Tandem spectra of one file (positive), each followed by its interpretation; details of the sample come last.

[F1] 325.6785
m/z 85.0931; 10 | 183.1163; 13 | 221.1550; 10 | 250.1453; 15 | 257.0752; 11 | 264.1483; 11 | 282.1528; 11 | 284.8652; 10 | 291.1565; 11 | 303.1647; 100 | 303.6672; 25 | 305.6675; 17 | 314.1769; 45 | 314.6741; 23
Unknown. It comes off at 307 s.

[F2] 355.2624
m/z 93.0709; 6 <C7H9+> | 95.0866; 7 <C7H11+> | 107.0847; 7 <C8H11+> | 119.0821; 8 | 145.0983; 6 | 159.1186; 11 | 173.1347; 9 | 227.1803; 11 <C17H23+> | 263.2384; 7 <C18H31O+ (loss of C6H4O)> | 265.2512; 7 | 337.1652; 7 | 337.2510; 16 <C24H33O+ (loss of H2O)> | 353.2319; 14 | 355.2627; 100 <precursor>
Ion formula C24H35O2+; adduct and structure open. Possibly formed in the source. It comes off at 312 s.

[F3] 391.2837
m/z 133.1008; 6 <C10H13+> | 135.1163; 6 <C10H15+> | 145.1009; 5 <C11H13+> | 147.1173; 5 <C11H15+> | 159.1167; 15 <C12H15+> | 161.1314; 4 <C12H17+> | 173.1326; 7 <C13H17+> | 199.1476; 6 <C15H19+> | 337.2528; 11 <C24H33O+ (loss of 3 H2O)> | 355.2630; 85 <C24H35O2+ (loss of 2 H2O)> | 356.2659; 19 | 373.2728; 100 <C24H37O3+ (loss of H2O)> | 374.2771; 22 | 391.2841; 79 <precursor>
Ion formula C24H39O4+; adduct and structure open. Likely class: Steroids and steroid derivatives. It comes off at 312 s.

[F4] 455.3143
m/z 119.0846; 29 <C9H11+> | 149.1325; 33 <C11H17+> | 159.1176; 60 <C12H15+> | 163.1490; 31 <C12H19+> | 175.1475; 26 <C13H19+> | 185.1331; 28 <C14H17+> | 187.1484; 31 <C14H19+> | 193.1571; 29 <C13H21O+> | 275.1645; 29 <C17H23O3+> | 409.3154; 57 | 425.3063; 60 <C28H41O3+ (loss of CH2O)> | 437.3038; 74 <C29H41O3+ (loss of H2O)> | 438.3063; 39 | 455.3144; 100 <precursor>
Ion formula C29H43O4+; adduct and structure open. It comes off at 329 s.

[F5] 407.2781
m/z 135.1139; 16 | 147.1170; 17 <C11H15+> | 175.1126; 29 <C12H15O+> | 183.1181; 20 <C14H15+> | 211.1508; 24 | 252.1850; 16 | 335.2361; 38 <C24H31O+ (loss of H8O4)> | 343.2611; 21 <C23H35O2+ (loss of CH2O2 + H2O)> | 353.2467; 100 <C24H33O2+ (loss of 3 H2O)> | 354.2529; 18 | 371.2589; 62 <C24H35O3+ (loss of 2 H2O)> | 389.2689; 82 <C24H37O4+ (loss of H2O)> | 390.2703; 16 | 407.2781; 19 <precursor>
Ion formula C24H39O5+; adduct and structure open. It comes off at 330 s.

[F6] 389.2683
m/z 145.0996; 15 <C11H13+> | 147.1197; 9 | 175.1142; 7 | 187.1460; 7 <C14H19+> | 193.1241; 11 <C12H17O2+> | 241.1631; 8 | 325.2426; 8 | 335.2379; 16 <C24H31O+ (loss of 3 H2O)> | 343.2578; 10 | 353.2497; 34 <C24H33O2+ (loss of 2 H2O)> | 354.2444; 8 | 371.2542; 26 <C24H35O3+ (loss of H2O)> | 372.2602; 14 | 389.2679; 100 <precursor>
Ion formula C24H37O4+; adduct and structure open. Likely class: Steroids and steroid derivatives. It comes off at 331 s.
Possible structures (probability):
3,12-Diketocholanic acid, CC(CCC(=O)O)C1CCC2C3CCC4CC(=O)CCC4(C)C3CC(=O)C12C as [M+H]+: 0.10
CC(CCC(=O)O)C1CCC2C3C(O)C(O)C4CC(O)CCC4(C)C3CC(O)C12C as [M+H-2H2O]+: 0.05
3beta,7alpha,12alpha-Trihydroxychol-5-en-24-oic Acid, CC(CCC(=O)O)C1CCC2C3C(O)C=C4CC(O)CCC4(C)C3CC(O)C12C as [M+H-H2O]+: 0.04
other: 0.81

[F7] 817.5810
m/z 173.1302; 6 | 215.1385; 5 | 355.2619; 82 <C24H35O2+> | 356.2648; 15 | 373.2760; 100 <C24H37O3+> | 374.2776; 16 | 375.2755; 4 <C20H39O6+> | 799.5801; 6 | 800.5826; 6 | 817.5876; 27 <precursor>
Ion formula C48H81O10+; adduct and structure open. Likely class: Steroids and steroid derivatives. It comes off at 336 s.
Possible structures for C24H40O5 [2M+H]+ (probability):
cholic acid, CC(CCC(=O)O)C1CCC2C3C(O)CC4CC(O)CCC4(C)C3CC(O)C12C: 0.30
other: 0.70

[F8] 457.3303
m/z 159.1140; 13 | 161.1312; 11 <C12H17+> | 163.1465; 11 <C12H19+> | 173.1333; 10 <C13H17+> | 187.1480; 22 <C14H19+> | 227.1786; 11 <C17H23+> | 233.1546; 12 <C15H21O2+> | 409.3068; 16 <C28H41O2+ (loss of CH4O2)> | 421.3098; 15 <C29H41O2+ (loss of 2 H2O)> | 437.3041; 10 | 439.3221; 46 <C29H43O3+ (loss of H2O)> | 440.3223; 10 | 455.3123; 13 | 457.3304; 100 <precursor>
Ion formula C29H45O4+; adduct and structure open. It comes off at 337 s.

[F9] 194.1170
m/z 107.0494; 9 <C7H7O+ (loss of C4H9NO)> | 135.0453; 53 <C8H7O2+ (loss of C3H9N)> | 177.1728; 12 | 185.0857; 5 | 194.1192; 100 <precursor>
Ion formula C11H16NO2+; adduct and structure open. It comes off at 344 s.

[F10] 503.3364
m/z 95.0846; 17 <C7H11+> | 135.1182; 17 <C10H15+> | 159.1164; 33 <C12H15+> | 201.1639; 16 <C15H21+> | 207.1353; 24 | 247.1727; 27 | 279.2348; 15 | 339.2359; 19 | 439.3287; 28 | 449.3063; 22 <C30H41O3+ (loss of 3 H2O)> | 450.3131; 15 | 467.3164; 100 <C30H43O4+ (loss of 2 H2O)> | 485.3249; 92 <C30H45O5+ (loss of H2O)> | 503.3302; 27 <precursor>
Ion formula C30H47O6+; adduct and structure open. It comes off at 345 s.

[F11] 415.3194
m/z 119.0863; 15 <C9H11+> | 131.0828; 13 | 133.1023; 12 <C10H13+> | 159.1180; 12 <C12H15+> | 161.1338; 15 <C12H17+> | 213.1648; 12 <C16H21+> | 329.8101; 12 | 330.1471; 10 | 338.2764; 14 | 395.2964; 18 | 397.3112; 100 <C27H41O2+ (loss of H2O)> | 398.3112; 22 | 413.3028; 27 | 415.3184; 39 <precursor>
Ion formula C27H43O3+; adduct and structure open. It comes off at 348 s.

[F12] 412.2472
m/z 99.0645; 18 | 121.0960; 15 | 152.1065; 15 <C9H14NO+> | 161.1348; 17 | 171.0776; 17 <C5H16O4P+> | 179.0421; 17 | 201.1698; 24 | 271.2249; 100 <C16H31O3+> | 272.2304; 18 | 371.2189; 19 <C16H36O7P+ (loss of C2H3N)> | 394.2319; 28 <C18H37NO6P+ (loss of H2O)> | 409.2531; 46 | 410.2566; 36 | 412.2506; 73
[M+H]+ of LPE 13:0, C18H38NO7P (rule-based lipid annotation). Branching and the place of the chain on the backbone are not determined. It comes off at 363 s.

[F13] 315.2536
m/z 81.0694; 20 <C6H9+> | 95.0843; 11 <C7H11+> | 109.1011; 27 <C8H13+> | 121.1015; 11 <C9H13+> | 133.1008; 10 <C10H13+> | 135.1136; 11 | 155.1060; 17 <C9H15O2+> | 161.1316; 11 <C12H17+> | 179.1393; 10 | 243.2075; 13 | 261.2214; 32 <C18H29O+ (loss of 3 H2O)> | 279.2317; 100 <C18H31O2+ (loss of 2 H2O)> | 280.2336; 18 | 297.2408; 25 <C18H33O3+ (loss of H2O)>
Ion formula C18H35O4+; adduct and structure open. It comes off at 363 s.

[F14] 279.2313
m/z 95.0854; 15 <C7H11+> | 109.0996; 17 <C8H13+> | 121.1014; 9 <C9H13+> | 123.1169; 10 <C9H15+> | 135.1177; 8 <C10H15+> | 137.1337; 6 <C10H17+> | 138.1389; 5 | 149.1314; 5 <C11H17+> | 161.1313; 9 <C12H17+> | 179.1445; 6 <C12H19O+> | 223.1681; 8 <C14H23O2+ (loss of C4H8)> | 261.2196; 16 <C18H29O+ (loss of H2O)> | 262.2274; 6 | 279.2312; 100 <precursor>
Ion formula C18H31O2+; adduct and structure open. It comes off at 365 s.

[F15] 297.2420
m/z 81.0682; 29 <C6H9+> | 95.0860; 31 <C7H11+> | 109.0986; 15 | 123.1200; 10 | 125.0961; 9 <C8H13O+> | 135.1181; 15 <C10H15+> | 137.1347; 12 | 147.1134; 10 | 161.1326; 28 <C12H17+> | 243.2068; 26 | 261.2208; 13 <C18H29O+ (loss of 2 H2O)> | 279.2314; 99 <C18H31O2+ (loss of H2O)> | 280.2331; 20 | 297.2410; 100 <precursor>
Ion formula C18H33O3+; adduct and structure open. May be an in-source fragment of F13. It comes off at 366 s.

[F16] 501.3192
m/z 119.0859; 10 <C9H11+> | 157.1009; 10 <C12H13+> | 159.1162; 20 <C12H15+> | 161.1337; 16 <C12H17+> | 175.1468; 14 <C13H19+> | 185.1372; 11 | 221.1515; 15 <C14H21O2+> | 437.3044; 15 <C29H41O3+ (loss of CH2O2 + H2O)> | 455.3159; 26 <C29H43O4+ (loss of CH2O2)> | 456.3162; 11 | 465.3005; 24 <C30H41O4+ (loss of 2 H2O)> | 483.3076; 100 <C30H43O5+ (loss of H2O)> | 484.3105; 24 | 501.3215; 61 <precursor>
Ion formula C30H45O6+; adduct and structure open. It comes off at 368 s.

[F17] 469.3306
m/z 109.1022; 7 <C8H13+> | 147.1189; 9 | 159.1172; 10 <C12H15+> | 163.1477; 8 <C12H19+> | 174.1350; 8 | 189.1633; 7 <C14H21+> | 191.1796; 19 <C14H23+> | 203.1794; 17 <C15H23+> | 217.1924; 12 | 219.1402; 8 | 233.1520; 13 <C15H21O2+> | 261.1846; 8 <C17H25O2+> | 291.1601; 7 <C17H23O4+> | 469.3308; 100
Ion formula C30H45O4+; adduct and structure open. It comes off at 373 s.

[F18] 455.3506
m/z 119.0862; 21 <C9H11+> | 121.1011; 18 <C9H13+> | 187.1469; 13 <C14H19+> | 189.1624; 15 <C14H21+> | 191.1810; 32 <C14H23+> | 201.1631; 15 <C15H21+> | 203.1815; 28 | 205.1622; 12 | 207.1723; 12 <C14H23O+> | 219.1724; 13 <C15H23O+> | 247.1674; 14 <C16H23O2+> | 265.1784; 14 <C16H25O3+> | 437.3392; 24 <C30H45O2+ (loss of H2O)> | 455.3512; 100 <precursor>
Ion formula C30H47O3+; adduct and structure open. Likely class: Prenol lipids. It comes off at 388 s.
Possible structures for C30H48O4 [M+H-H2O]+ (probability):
Echinocystic acid, CC1(C)CCC2(C(=O)O)C(O)CC3(C)C(=CCC4C5(C)CCC(O)C(C)(C)C5CCC43C)C2C1: 0.44
mesembryanthemoidigenic acid, CC1(CO)CCC2(C(=O)O)CCC3(C)C(=CCC4C5(C)CCC(O)C(C)(C)C5CCC43C)C2C1: 0.15
Triptotriterpenic acid A, CC1(C(=O)O)CC(O)C2(C)CCC3(C)C(=CCC4C5(C)CCC(O)C(C)(C)C5CCC43C)C2C1: 0.08
Pomolic acid, CC1CCC2(C(=O)O)CCC3(C)C(=CCC4C5(C)CCC(O)C(C)(C)C5CCC43C)C2C1(C)O: 0.08
20beta-hydroxyursolic acid, CC1C2C3=CCC4C5(C)CCC(O)C(C)(C)C5CCC4(C)C3(C)CCC2(C(=O)O)CCC1(C)O: 0.06
other: 0.19

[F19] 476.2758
m/z 81.0695; 8 <C6H9+> | 95.0856; 5 <C7H11+> | 121.1025; 8 <C9H13+> | 135.1190; 9 | 147.1232; 6 | 173.1340; 7 <C13H17+> | 177.1557; 5 | 335.1955; 6 <C16H32O5P+> | 335.2567; 100 <C21H35O3+> | 336.2628; 28 | 449.2509; 13 | 456.3407; 9 | 457.3039; 6 | 476.2779; 16 <precursor>
lysophosphatidylethanolamine; LPE 18:3; C23H42NO7P; [M+H]+. It comes off at 396 s.

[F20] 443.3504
m/z 109.1015; 20 <C8H13+> | 119.0860; 21 <C9H11+> | 133.1013; 28 <C10H13+> | 135.1178; 16 <C10H15+> | 147.1184; 30 <C11H15+> | 162.1409; 16 | 175.1493; 25 <C13H19+> | 177.1625; 40 <C13H21+> | 249.1862; 27 <C16H25O2+> | 275.2027; 16 <C18H27O2+> | 407.3319; 32 <C29H43O+ (loss of 2 H2O)> | 425.3407; 100 <C29H45O2+ (loss of H2O)> | 426.3454; 29 | 443.3559; 38 <precursor>
Ion formula C29H47O3+; adduct and structure open. It comes off at 399 s.

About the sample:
Source: Mus musculus
Mass spectrometer: maXis
Preparation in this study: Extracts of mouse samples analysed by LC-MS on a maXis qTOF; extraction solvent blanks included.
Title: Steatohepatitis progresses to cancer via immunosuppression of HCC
